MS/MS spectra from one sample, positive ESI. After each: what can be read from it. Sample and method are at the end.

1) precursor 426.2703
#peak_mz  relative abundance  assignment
95.0857  12  C7H11+
119.0858  21  C9H11+
133.1017  15  C10H13+
141.0910  23  C8H13O2+
163.1480  21  C12H19+
175.1481  96  C13H19+
193.1587  100  C13H21O+
199.1690  20  C12H23O2+
211.1692  92  C13H23O2+
229.1796  52  C13H25O3+
Interpretation: Likely formula C19H36O9 ([M+NH4]+, ion C19H40NO9+). (p = 0.99). Retention 3.3 min.

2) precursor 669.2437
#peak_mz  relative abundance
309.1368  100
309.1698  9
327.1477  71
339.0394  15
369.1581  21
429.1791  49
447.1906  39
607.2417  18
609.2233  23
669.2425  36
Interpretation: No annotation. Retention 3.8 min.

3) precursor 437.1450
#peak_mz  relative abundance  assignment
85.0290  20  C4H5O2+
97.0292  4  C5H5O2+
107.0495  18  C7H7O+
127.0394  5  C6H7O3+
139.0389  100  C7H7O3+
149.0597  24  C9H9O2+
163.0392  2
257.0808  3
275.0908  22  C15H15O5+
336.3554  4
Interpretation: [M+H]+ of C21H24O10: OCC1OC(Oc2cc(O)c3c(c2)OC(c2ccc(O)cc2)C(O)C3)C(O)C(O)C1O, or an isomer much like it. Class: Flavonoids. (p = 0.91). Retention 3.6 min.
Candidates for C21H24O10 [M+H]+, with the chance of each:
OCC1OC(Oc2cc(O)c3c(c2)OC(c2ccc(O)cc2)C(O)C3)C(O)C(O)C1O (0.38)
epiafzelechin 3-o-beta-d-allopyranoside, OCC1OC(OC2Cc3c(O)cc(O)cc3OC2c2ccc(O)cc2)C(O)C(O)C1O (0.07)
OCC1OC(Oc2cc(O)cc3c2CC(O)C(c2ccc(O)cc2)O3)C(O)C(O)C1O (0.04)
OCC1OC(Oc2ccc(C3Oc4cc(O)cc(O)c4CC3O)cc2)C(O)C(O)C1O (0.04)
none of these (0.47)

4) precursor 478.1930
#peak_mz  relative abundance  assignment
69.0342  4
85.0289  68  C4H5O2+
91.0395  5  C3H7O3+
97.0287  16  C5H5O2+
109.0287  4  C6H5O2+
127.0391  32  C6H7O3+
137.0597  100  C8H9O2+
145.0495  64  C6H9O4+
149.0593  2
163.0601  15  C6H11O5+
Interpretation: Likely formula C20H28O12 ([M+NH4]+, ion C20H32NO12+). Class: Organooxygen compounds. (p = 1.00). Retention 3.7 min.
Candidates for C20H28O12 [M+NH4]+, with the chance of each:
CC(=O)c1ccc(OC2OC(COC3OC(CO)C(O)C(O)C3O)C(O)C(O)C2O)cc1 (0.09)
C=Cc1ccc(OC2OC(COC3OC(CO)C(O)C(O)C3O)C(O)C(O)C2O)c(O)c1 (in silico) (0.03)
none of these (0.88)

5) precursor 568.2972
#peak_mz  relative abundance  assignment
85.0290  11  C4H5O2+
133.1012  14  C10H13+
145.0497  9  C6H9O4+
147.1171  7  C11H15+
153.0914  9  C9H13O2+
173.1323  16  C13H17+
191.1427  37  C13H19O+
209.1532  81  C13H21O2+
227.1640  100  C13H23O3+
527.2162  7
Interpretation: Likely formula C25H42O13 ([M+NH4]+, ion C25H46NO13+). (p = 0.98). Retention 3.9 min.

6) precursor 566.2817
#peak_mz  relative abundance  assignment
85.0288  38  C4H5O2+
127.0391  15  C6H7O3+
145.0495  62  C6H9O4+
147.1167  62  C11H15+
149.0957  14  C10H13O+
163.0599  25  C6H11O5+
189.1275  70  C13H17O+
207.1378  100  C13H19O2+
225.1484  20  C13H21O3+
325.1120  13  C12H21O10+
Interpretation: Likely formula C25H40O13 ([M+NH4]+, ion C25H44NO13+). Class: Prenol lipids. (p = 0.99). Retention 3.8 min.
Candidates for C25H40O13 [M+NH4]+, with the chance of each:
CC(=O)C=CC1=C(C)C(OC2OC(CO)C(OC3OC(CO)C(O)C(O)C3O)C(O)C2O)C(O)CC1(C)C (in silico) (0.04)
CC(=O)C=CC1=C(C)C(OC2OC(COC3OC(CO)C(O)C(O)C3O)C(O)C(O)C2O)C(O)CC1(C)C (in silico) (0.03)
CC(=O)C=CC1=C(C)C(OC2OC(CO)C(O)C(O)C2OC2OC(CO)C(O)C(O)C2O)C(O)CC1(C)C (in silico) (0.03)
CC(=O)C=C=C1C(C)(C)CC(O)CC1(C)OC1OC(COC2OC(CO)C(O)C(O)C2O)C(O)C(O)C1O (in silico) (0.03)
none of these (0.87)

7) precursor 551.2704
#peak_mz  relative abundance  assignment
85.0290  18  C4H5O2+
107.0857  22  C8H11+
127.0391  6  C6H7O3+
133.1011  9  C10H13+
145.0495  16  C6H9O4+
149.0957  43  C10H13O+
149.1322  7  C11H17+
191.1429  100  C13H19O+
209.1531  29  C13H21O2+
241.1084  6
Interpretation: Likely formula C25H42O13 ([M+H]+, ion C25H43O13+). (p = 0.76). Retention 3.9 min.

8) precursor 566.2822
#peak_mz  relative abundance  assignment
85.0289  11  C4H5O2+
97.0291  3
127.0391  4  C6H7O3+
145.0491  12  C6H9O4+
149.0960  100  C10H13O+
163.0609  3
189.1269  13  C13H17O+
207.1378  62  C13H19O2+
225.1490  3
336.3741  3
Interpretation: Likely formula C25H40O13 ([M+NH4]+, ion C25H44NO13+). (p = 0.98). Retention 3.8 min.

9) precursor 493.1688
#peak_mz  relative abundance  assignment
75.9254  1
205.0467  15  C9H10NaO4+
266.0748  11
267.0836  2  C11H16NaO6+
348.1004  1
435.5182  1
475.1768  1
493.1674  100  precursor
Interpretation: Likely formula C22H30O11 ([M+Na]+, ion C22H30NaO11+). (p = 0.97). Retention 3.6 min.
Candidates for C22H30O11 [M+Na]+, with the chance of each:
COc1cc(C(O)C(CO)Oc2c(OC)cc(C(O)C(O)CO)cc2OC)cc(OC)c1O (in silico) (0.18)
none of these (0.82)

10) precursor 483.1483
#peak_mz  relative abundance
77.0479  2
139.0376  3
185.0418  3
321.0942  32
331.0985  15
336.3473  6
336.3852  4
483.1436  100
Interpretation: Unassigned. Retention 3.8 min.

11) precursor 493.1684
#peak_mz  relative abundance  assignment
72.0117  1
205.0474  17  C9H10NaO4+
216.1934  1
266.0762  13  C11H15NaO6+•
267.0853  2
285.1391  1
296.8601  1
447.1873  4
493.1674  100  precursor
Interpretation: Likely formula C22H30O11 ([M+Na]+, ion C22H30NaO11+). (p = 0.96). Retention 3.5 min.
Candidates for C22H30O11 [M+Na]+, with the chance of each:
COc1cc(C(O)C(CO)Oc2c(OC)cc(C(O)C(O)CO)cc2OC)cc(OC)c1O (in silico) (0.18)
none of these (0.82)

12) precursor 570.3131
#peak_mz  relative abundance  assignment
85.0289  26  C4H5O2+
119.0857  18  C9H11+
145.0497  22  C6H9O4+
175.1483  74  C13H19+
193.1586  100  C13H21O+
211.1686  28  C13H23O2+
229.1796  15  C13H25O3+
336.3281  15
336.3664  16
546.3603  10
Interpretation: Likely formula C25H44O13 ([M+NH4]+, ion C25H48NO13+). (p = 0.94). Retention 3.6 min.

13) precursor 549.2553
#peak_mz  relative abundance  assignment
85.0291  5  C4H5O2+
97.0288  2
145.0493  4
189.1279  7  C13H17O+
207.1378  34  C13H19O2+
225.1483  100  C13H21O3+
369.1907  5  C19H29O7+
387.1991  5
413.7474  2
549.2613  12
Interpretation: Likely formula C25H40O13 ([M+H]+, ion C25H41O13+). (p = 0.93). Retention 3.9 min.

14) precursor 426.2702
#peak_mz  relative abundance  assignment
109.1014  11  C8H13+
119.0857  22  C9H11+
141.0905  21  C8H13O2+
163.1479  15  C12H19+
175.1480  91  C13H19+
181.1586  12  C12H21O+
193.1586  100  C13H21O+
199.1688  20  C12H23O2+
211.1690  78  C13H23O2+
229.1795  35  C13H25O3+
Interpretation: Likely formula C19H36O9 ([M+NH4]+, ion C19H40NO9+). (p = 0.99). Retention 3.3 min.

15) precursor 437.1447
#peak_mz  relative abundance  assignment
85.0287  2
107.0492  18  C7H7O+
139.0389  100  C7H7O3+
149.0596  28  C9H9O2+
163.0381  2
169.0489  4
181.0509  3
191.0696  4
275.0911  57  C15H15O5+
Interpretation: [M+H]+ of C21H24O10: OCC1OC(Oc2cc(O)c3c(c2)OC(c2ccc(O)cc2)C(O)C3)C(O)C(O)C1O, or an isomer much like it. Class: Flavonoids. (p = 0.94). Retention 3.8 min.
Candidates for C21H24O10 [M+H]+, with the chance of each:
OCC1OC(Oc2cc(O)c3c(c2)OC(c2ccc(O)cc2)C(O)C3)C(O)C(O)C1O (0.39)
epiafzelechin 3-o-beta-d-allopyranoside, OCC1OC(OC2Cc3c(O)cc(O)cc3OC2c2ccc(O)cc2)C(O)C(O)C1O (0.07)
OCC1OC(Oc2cc(O)cc3c2CC(O)C(c2ccc(O)cc2)O3)C(O)C(O)C1O (0.04)
OCC1OC(Oc2ccc(C3Oc4cc(O)cc(O)c4CC3O)cc2)C(O)C(O)C1O (0.04)
none of these (0.46)

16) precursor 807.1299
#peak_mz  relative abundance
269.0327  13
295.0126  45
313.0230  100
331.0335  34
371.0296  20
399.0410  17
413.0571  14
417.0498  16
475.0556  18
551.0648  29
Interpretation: Unknown. Retention 3.0 min.

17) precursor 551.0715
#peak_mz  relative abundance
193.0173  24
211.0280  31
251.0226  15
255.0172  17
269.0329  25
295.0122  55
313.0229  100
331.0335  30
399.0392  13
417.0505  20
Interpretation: No annotation. Retention 2.9 min.

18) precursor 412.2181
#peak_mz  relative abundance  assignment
69.0706  11  C5H9+
71.0498  44  C4H7O+
83.0495  8  C5H7O+
85.0289  100  C4H5O2+
127.0393  9  C6H7O3+
129.0547  97  C6H9O3+
145.0497  15  C6H9O4+
147.0653  49  C6H11O4+
166.0331  7
255.0855  9
Interpretation: Likely formula C17H30O10 ([M+NH4]+, ion C17H34NO10+). (p = 0.97). Retention 3.8 min.
Candidates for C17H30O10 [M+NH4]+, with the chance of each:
C=C(C)CCOC1OC(COC2OC(C)C(O)C(O)C2O)C(O)C(O)C1O (in silico) (0.11)
C=CC(C)(C)OC1OC(COC2OC(C)C(O)C(O)C2O)C(O)C(O)C1O (0.06)
C=C(C)CCOC1OC(CO)C(O)C(O)C1OC1OC(C)C(O)C(O)C1O (in silico) (0.04)
none of these (0.79)

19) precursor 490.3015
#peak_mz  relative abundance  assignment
74.0606  4  C3H8NO+
85.0288  2  C4H5O2+
116.0705  2  C5H10NO2+
127.0387  2  C6H7O3+
292.2275  5  C18H30NO2+
310.2375  28  C18H32NO3+
328.2478  38  C18H34NO4+
407.7187  2
472.2912  3  C24H42NO8+
490.3009  100  precursor
Interpretation: Likely formula C24H43NO9 ([M+H]+, ion C24H44NO9+). (p = 0.78). Retention 3.7 min.

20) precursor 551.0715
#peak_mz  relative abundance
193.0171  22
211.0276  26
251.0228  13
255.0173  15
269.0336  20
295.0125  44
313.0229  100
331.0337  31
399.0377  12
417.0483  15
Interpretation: No annotation. Retention 3.0 min.

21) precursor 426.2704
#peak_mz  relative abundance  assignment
85.0290  13  C4H5O2+
119.0856  20  C9H11+
133.1016  18  C10H13+
141.0909  25  C8H13O2+
163.1481  24  C12H19+
175.1481  92  C13H19+
193.1586  100  C13H21O+
199.1688  22  C12H23O2+
211.1693  85  C13H23O2+
229.1798  60  C13H25O3+
Interpretation: Likely formula C19H36O9 ([M+NH4]+, ion C19H40NO9+). (p = 0.99). Retention 3.3 min.

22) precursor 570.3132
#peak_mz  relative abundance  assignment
85.0290  22  C4H5O2+
95.0861  10  C7H11+
119.0859  17  C9H11+
127.0391  10  C6H7O3+
133.1012  10  C10H13+
145.0496  19  C6H9O4+
175.1482  73  C13H19+
193.1588  100  C13H21O+
211.1693  25  C13H23O2+
336.3702  9
Interpretation: Likely formula C25H44O13 ([M+NH4]+, ion C25H48NO13+). (p = 0.97). Retention 3.6 min.

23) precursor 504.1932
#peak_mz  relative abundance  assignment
85.0288  43  C4H5O2+
97.0288  16  C5H5O2+
127.0389  45  C6H7O3+
145.0493  100  C6H9O4+
163.0600  30  C6H11O5+
178.1549  6
206.0458  43
289.0919  10
325.1137  8  C12H21O10+
488.2948  5
Interpretation: Likely formula C18H30O15 ([M+NH4]+, ion C18H34NO15+). (p = 0.93). Retention 1.9 min.

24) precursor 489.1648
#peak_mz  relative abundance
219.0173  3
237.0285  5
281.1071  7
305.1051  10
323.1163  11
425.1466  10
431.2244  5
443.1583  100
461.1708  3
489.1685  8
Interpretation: Unassigned. Retention 3.5 min.

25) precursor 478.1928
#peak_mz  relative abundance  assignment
81.0339  3
85.0289  72  C4H5O2+
91.0394  7  C3H7O3+
97.0286  15  C5H5O2+
109.0288  4
127.0391  33  C6H7O3+
137.0597  100  C8H9O2+
145.0495  58  C6H9O4+
153.0548  7  C8H9O3+
163.0601  19  C6H11O5+
Interpretation: Likely formula C20H28O12 ([M+NH4]+, ion C20H32NO12+). Class: Organooxygen compounds. (p = 1.00). Retention 3.8 min.
Candidates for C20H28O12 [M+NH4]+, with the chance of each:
CC(=O)c1ccc(OC2OC(COC3OC(CO)C(O)C(O)C3O)C(O)C(O)C2O)cc1 (0.09)
C=Cc1ccc(OC2OC(COC3OC(CO)C(O)C(O)C3O)C(O)C(O)C2O)c(O)c1 (in silico) (0.03)
none of these (0.88)

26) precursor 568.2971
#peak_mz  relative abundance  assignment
85.0289  16  C4H5O2+
107.0858  18  C8H11+
127.0391  10  C6H7O3+
145.0495  18  C6H9O4+
151.1120  4  C10H15O+
153.0909  14  C9H13O2+
163.0600  7  C6H11O5+
163.1482  3  C12H19+
191.1429  100  C13H19O+
209.1534  35  C13H21O2+
Interpretation: Level 3: related to the [M+NH4]+ ion of a known compound, CC(C=CC1(O)C(C)CC(=O)CC1(C)C)OC1OC(COC2OCC(O)C(O)C2O)C(O)C(O)C1O, with +CH2O (+30.0106 Da). Formula C25H42O13, [M+NH4]+. The scaffold is a hypothesis. Retention 3.9 min.

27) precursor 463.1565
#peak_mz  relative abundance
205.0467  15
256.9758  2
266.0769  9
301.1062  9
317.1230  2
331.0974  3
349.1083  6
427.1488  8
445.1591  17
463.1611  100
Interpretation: No annotation. Retention 3.6 min.

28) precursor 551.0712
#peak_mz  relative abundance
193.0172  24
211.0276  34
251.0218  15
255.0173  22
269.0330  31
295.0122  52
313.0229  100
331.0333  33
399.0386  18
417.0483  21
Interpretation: Unknown. Retention 2.9 min.

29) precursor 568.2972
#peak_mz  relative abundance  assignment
85.0288  19  C4H5O2+
107.0856  20  C8H11+
133.1014  12  C10H13+
139.1116  14  C9H15O+
145.0495  19  C6H9O4+
153.0908  15  C9H13O2+
163.0601  11  C6H11O5+
191.1430  100  C13H19O+
209.1530  43  C13H21O2+
227.1641  21  C13H23O3+
Interpretation: Likely formula C25H42O13 ([M+NH4]+, ion C25H46NO13+). (p = 0.94). Retention 3.9 min.

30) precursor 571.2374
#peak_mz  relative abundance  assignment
231.1350  2
363.0897  31  C12H20NaO11+
365.1053  81  C12H22NaO11+
571.2359  100  precursor
Interpretation: Likely formula C25H40O13 ([M+Na]+, ion C25H40NaO13+). (p = 0.99). Retention 3.6 min.

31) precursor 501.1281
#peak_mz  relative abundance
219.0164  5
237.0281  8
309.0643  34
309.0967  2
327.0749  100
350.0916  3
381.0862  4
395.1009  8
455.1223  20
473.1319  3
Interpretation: No confident match or formula. Retention 3.9 min.

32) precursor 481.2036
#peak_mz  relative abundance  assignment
85.0288  77  C4H5O2+
97.0287  22  C5H5O2+
127.0391  27  C6H7O3+
140.0704  64  C7H10NO2+
145.0495  58  C6H9O4+
163.0600  15  C6H11O5+
182.0811  100  C9H12NO3+
206.0811  53  C11H12NO3+
248.0919  24  C13H14NO4+
302.1224  21
Interpretation: Likely formula C19H29NO12 ([M+NH4]+, ion C19H33N2O12+). (p = 0.95). Retention 3.3 min.

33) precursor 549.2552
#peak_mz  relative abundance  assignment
85.0289  7  C4H5O2+
97.0288  2
127.0392  3
137.0959  2
145.0493  5  C6H9O4+
149.0960  100  C10H13O+
189.1274  11  C13H17O+
207.1378  33  C13H19O2+
Interpretation: The ion is C25H41O13+. This ion alone may not settle the call. (p = 0.97). Retention 3.8 min.

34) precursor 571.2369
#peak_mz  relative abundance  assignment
167.1660  2
231.1358  2
347.0968  2
357.9491  2
363.0892  30  C12H20NaO11+
365.1050  69  C12H22NaO11+
460.5422  2
571.2354  100  precursor
Interpretation: Likely formula C25H40O13 ([M+Na]+, ion C25H40NaO13+). (p = 0.99). Retention 3.6 min.

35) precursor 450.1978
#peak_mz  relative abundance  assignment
71.0498  42  C4H7O+
85.0290  77  C4H5O2+
107.0494  100  C7H7O+
119.0496  9  C8H7O+
129.0547  55  C6H9O3+
147.0650  30  C6H11O4+
149.0599  9  C9H9O2+
161.0595  22  C10H9O2+
164.0916  12  C6H14NO4+
223.0962  11  C12H15O4+
Interpretation: Likely formula C19H28O11 ([M+NH4]+, ion C19H32NO11+). Class: Organooxygen compounds. (p = 0.99). Retention 3.6 min.

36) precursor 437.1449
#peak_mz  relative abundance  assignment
85.0293  5  C4H5O2+
107.0495  22  C7H7O+
139.0389  100  C7H7O3+
149.0596  30  C9H9O2+
163.0391  3
169.0499  3
191.0713  4
205.0495  3
275.0913  45  C15H15O5+
336.4100  4
Interpretation: [M+H]+ of C21H24O10: OCC1OC(Oc2cc(O)c3c(c2)OC(c2ccc(O)cc2)C(O)C3)C(O)C(O)C1O, or an isomer much like it. Class: Flavonoids. (p = 0.94). Retention 3.4 min.
Candidates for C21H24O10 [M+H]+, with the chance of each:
OCC1OC(Oc2cc(O)c3c(c2)OC(c2ccc(O)cc2)C(O)C3)C(O)C(O)C1O (0.39)
epiafzelechin 3-o-beta-d-allopyranoside, OCC1OC(OC2Cc3c(O)cc(O)cc3OC2c2ccc(O)cc2)C(O)C(O)C1O (0.07)
OCC1OC(Oc2cc(O)cc3c2CC(O)C(c2ccc(O)cc2)O3)C(O)C(O)C1O (0.04)
OCC1OC(Oc2ccc(C3Oc4cc(O)cc(O)c4CC3O)cc2)C(O)C(O)C1O (0.04)
none of these (0.46)

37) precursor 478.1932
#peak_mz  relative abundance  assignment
71.0500  6  C4H7O+
83.0497  12  C5H7O+
85.0290  31  C4H5O2+
111.0449  7  C6H7O2+
129.0546  44  C6H9O3+
135.0439  57  C8H7O2+
137.0596  18
145.0496  13  C6H9O4+
153.0546  100  C8H9O3+
257.1549  7
Interpretation: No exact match. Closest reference: Gaultherin, COC(=O)c1ccccc1OC1OC(COC2OCC(O)C(O)C2O)C(O)C(O)C1O ([M+NH4]+ 464.1763), shifted by +14.0157 (+CH2). Ion C20H32NO12+, neutral C20H28O12. The link is tentative. Retention 3.8 min.

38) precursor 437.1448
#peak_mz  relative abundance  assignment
107.0495  16  C7H7O+
126.1169  7
139.0390  100  C7H7O3+
149.0602  27  C9H9O2+
218.0266  6
275.0910  48  C15H15O5+
278.2209  7
336.2794  12
336.3164  13
336.3859  8
Interpretation: [M+H]+ of C21H24O10: OCC1OC(Oc2cc(O)c3c(c2)OC(c2ccc(O)cc2)C(O)C3)C(O)C(O)C1O, or an isomer much like it. Class: Flavonoids. (p = 0.90). Retention 3.5 min.
Candidates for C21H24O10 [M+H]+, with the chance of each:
OCC1OC(Oc2cc(O)c3c(c2)OC(c2ccc(O)cc2)C(O)C3)C(O)C(O)C1O (0.37)
epiafzelechin 3-o-beta-d-allopyranoside, OCC1OC(OC2Cc3c(O)cc(O)cc3OC2c2ccc(O)cc2)C(O)C(O)C1O (0.07)
OCC1OC(Oc2cc(O)cc3c2CC(O)C(c2ccc(O)cc2)O3)C(O)C(O)C1O (0.04)
OCC1OC(Oc2ccc(C3Oc4cc(O)cc(O)c4CC3O)cc2)C(O)C(O)C1O (0.04)
none of these (0.48)

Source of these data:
Species: Agave tequilana
Instrument: Orbitrap Fusion
Setting: botanical garden, adult live plants
Material: leaf
Study: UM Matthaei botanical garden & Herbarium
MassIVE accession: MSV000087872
